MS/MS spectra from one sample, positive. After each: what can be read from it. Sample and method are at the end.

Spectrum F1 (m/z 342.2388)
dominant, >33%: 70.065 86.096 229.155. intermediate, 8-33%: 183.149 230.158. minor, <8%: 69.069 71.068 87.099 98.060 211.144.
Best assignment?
Putatively diprotin A (C17H31N3O4, [M+H]+): C1(C(=O)NC(C(=O)O)C(C)CC)CCCN1C(=O)C(N)C(C)CC Regioisomers cannot be ruled out by MS2. (Organic acids and derivatives / Carboxylic acids and derivatives). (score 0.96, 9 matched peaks). Retention time: 473 s.
Peak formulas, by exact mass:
- 69.069: C5H9+
- 70.065: C4H8N+
- 86.096: C5H12N+
- 98.060: C5H8NO+
- 183.149: C10H19N2O+
- 211.144: C11H19N2O2+
- 229.155: C11H21N2O3+

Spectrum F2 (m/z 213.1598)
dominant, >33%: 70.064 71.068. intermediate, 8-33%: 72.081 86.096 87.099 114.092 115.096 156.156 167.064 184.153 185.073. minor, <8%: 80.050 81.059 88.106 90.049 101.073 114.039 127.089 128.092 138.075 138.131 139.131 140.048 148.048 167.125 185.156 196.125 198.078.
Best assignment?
Ion C11H21N2O2+, likely [M+H]+ of C11H20N2O2; structure open. Confidence 0.91. Retention time: 474 s.
Peak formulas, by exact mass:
- 70.064: C4H8N+
- 72.081: C4H10N+
- 80.050: C5H6N+
- 86.096: C5H12N+
- 114.092: C6H12NO+

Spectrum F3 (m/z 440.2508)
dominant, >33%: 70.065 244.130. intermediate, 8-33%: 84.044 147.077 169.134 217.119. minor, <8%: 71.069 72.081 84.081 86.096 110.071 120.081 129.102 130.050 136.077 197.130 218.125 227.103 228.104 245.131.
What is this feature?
Ion C20H34N5O6+, likely [M+H]+ of C20H33N5O6; structure open. Class: Polypeptides. Confidence 0.90. Retention time: 474 s.
Peak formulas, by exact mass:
- 70.065: C4H8N+
- 72.081: C4H10N+
- 84.044: C4H6NO+
- 84.081: C5H10N+
- 86.096: C5H12N+
- 120.081: C8H10N+
- 129.102: C6H13N2O+
- 130.050: C5H8NO3+
- 147.077: C5H11N2O3+
- 169.134: C9H17N2O+
- 197.130: C10H17N2O2+
- 217.119: C9H17N2O4+
- 244.130: C10H18N3O4+
Candidates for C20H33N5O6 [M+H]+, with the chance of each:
- CC(C)C(NC(=O)C1CCCN1)C(=O)N1CCCC1C(=O)NC(CCC(N)=O)C(=O)O (in silico): 16%
- CC(C)C(N)C(=O)N1CCCC1C(=O)N1CCCC1C(=O)NC(CCC(N)=O)C(=O)O (in silico): 3%
- something else: 81%

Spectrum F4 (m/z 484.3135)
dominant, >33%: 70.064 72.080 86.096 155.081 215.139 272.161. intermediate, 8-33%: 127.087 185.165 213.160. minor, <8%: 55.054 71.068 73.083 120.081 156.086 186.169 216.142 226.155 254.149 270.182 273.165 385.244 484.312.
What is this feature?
Ion C23H42N5O6+, likely [M+H]+ of C23H41N5O6; structure open. Class: Polypeptides. Confidence 1.00. Retention time: 474 s.
Peak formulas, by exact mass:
- 55.054: C4H7+
- 70.064: C4H8N+
- 72.080: C4H10N+
- 86.096: C5H12N+
- 127.087: C6H11N2O+
- 155.081: C7H11N2O2+
- 185.165: C10H21N2O+
- 213.160: C11H21N2O2+
- 215.139: C10H19N2O3+
- 226.155: C11H20N3O2+
- 272.161: C12H22N3O4+
- 484.312: precursor
Candidates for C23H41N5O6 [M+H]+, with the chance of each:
- CC(C)CC(NC(=O)C(N)C(C)C)C(=O)NCC(=O)N1CCCC1C(=O)NC(C(=O)O)C(C)C: 47%
- CCC(C)C(NC(=O)C(N)C(C)C)C(=O)NCC(=O)N1CCCC1C(=O)NC(C(=O)O)C(C)C (in silico): 4%
- CCC(C)C(N)C(=O)NC(C(=O)NCC(=O)N1CCCC1C(=O)NC(C(=O)O)C(C)C)C(C)C (in silico): 4%
- something else: 45%

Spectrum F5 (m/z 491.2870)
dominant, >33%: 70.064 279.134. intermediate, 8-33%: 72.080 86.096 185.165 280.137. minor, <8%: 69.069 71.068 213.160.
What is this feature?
Ion C25H39N4O6+, likely [M+H]+ of C25H38N4O6; structure open. Confidence 0.99. Retention time: 474 s.
Peak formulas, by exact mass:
- 70.064: C4H8N+
- 72.080: C4H10N+
- 86.096: C5H12N+
- 185.165: C10H21N2O+
- 213.160: C11H21N2O2+
- 279.134: C14H19N2O4+
Candidates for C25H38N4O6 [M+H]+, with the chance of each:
- CCC(C)C(N)C(=O)NC(C(=O)N1CCCC1C(=O)NC(Cc1ccc(O)cc1)C(=O)O)C(C)C (in silico): 8%
- CCC(C)C(NC(=O)C(N)C(C)C)C(=O)N1CCCC1C(=O)NC(Cc1ccc(O)cc1)C(=O)O (in silico): 3%
- something else: 89%

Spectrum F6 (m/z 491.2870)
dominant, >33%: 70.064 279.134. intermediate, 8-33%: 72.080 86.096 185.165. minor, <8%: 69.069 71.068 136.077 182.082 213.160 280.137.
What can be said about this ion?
Ion C25H39N4O6+, likely [M+H]+ of C25H38N4O6; structure open. Confidence 0.99. Retention time: 475 s.
Peak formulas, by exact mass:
- 70.064: C4H8N+
- 72.080: C4H10N+
- 86.096: C5H12N+
- 185.165: C10H21N2O+
- 213.160: C11H21N2O2+
- 279.134: C14H19N2O4+
Candidates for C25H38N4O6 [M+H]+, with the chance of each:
- CCC(C)C(N)C(=O)NC(C(=O)N1CCCC1C(=O)NC(Cc1ccc(O)cc1)C(=O)O)C(C)C (in silico): 8%
- CCC(C)C(NC(=O)C(N)C(C)C)C(=O)N1CCCC1C(=O)NC(Cc1ccc(O)cc1)C(=O)O (in silico): 3%
- something else: 89%

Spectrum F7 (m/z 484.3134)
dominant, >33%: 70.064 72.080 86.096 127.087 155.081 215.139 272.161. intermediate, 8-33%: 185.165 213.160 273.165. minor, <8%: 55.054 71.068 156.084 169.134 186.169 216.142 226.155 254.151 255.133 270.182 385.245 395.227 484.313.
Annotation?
Ion C23H42N5O6+, likely [M+H]+ of C23H41N5O6; structure open. Class: Polypeptides. Confidence 1.00. Retention time: 475 s.
Peak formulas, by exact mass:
- 70.064: C4H8N+
- 72.080: C4H10N+
- 86.096: C5H12N+
- 127.087: C6H11N2O+
- 155.081: C7H11N2O2+
- 185.165: C10H21N2O+
- 213.160: C11H21N2O2+
- 215.139: C10H19N2O3+
- 226.155: C11H20N3O2+
- 254.151: C12H20N3O3+
- 270.182: C13H24N3O3+
- 272.161: C12H22N3O4+
- 484.313: precursor
Candidates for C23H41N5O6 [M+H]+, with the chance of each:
- CC(C)CC(NC(=O)C(N)C(C)C)C(=O)NCC(=O)N1CCCC1C(=O)NC(C(=O)O)C(C)C: 47%
- CCC(C)C(NC(=O)C(N)C(C)C)C(=O)NCC(=O)N1CCCC1C(=O)NC(C(=O)O)C(C)C (in silico): 4%
- CCC(C)C(N)C(=O)NC(C(=O)NCC(=O)N1CCCC1C(=O)NC(C(=O)O)C(C)C)C(C)C (in silico): 4%
- something else: 45%

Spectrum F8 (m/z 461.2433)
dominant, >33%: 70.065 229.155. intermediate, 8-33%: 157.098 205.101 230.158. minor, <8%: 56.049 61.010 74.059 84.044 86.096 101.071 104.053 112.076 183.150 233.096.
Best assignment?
Ion formula C20H37N4O6S+; adduct and structure open. Class: Carboxylic acids and derivatives. Confidence 1.00. Retention time: 476 s.
Peak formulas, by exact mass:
- 56.049: C3H6N+
- 70.065: C4H8N+
- 74.059: C3H8NO+
- 157.098: C7H13N2O2+
- 229.155: C11H21N2O3+

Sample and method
Species: Pseudomonas aeruginosa
Mass spectrometer: timsTOF Pro
Study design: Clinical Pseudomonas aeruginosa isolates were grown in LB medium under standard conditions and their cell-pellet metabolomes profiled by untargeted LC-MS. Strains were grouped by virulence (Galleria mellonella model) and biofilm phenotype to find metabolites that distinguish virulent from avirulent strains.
Material: bacterial cell pellet
Extract: methanol
Time: grown to OD600 about 2
Medium: LB medium
Strain: isolate ESP046
Method: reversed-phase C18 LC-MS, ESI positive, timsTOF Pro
Dataset: Pseudomonas aeruginosa clinical isolates
Tags: Pseudomonas aeruginosa
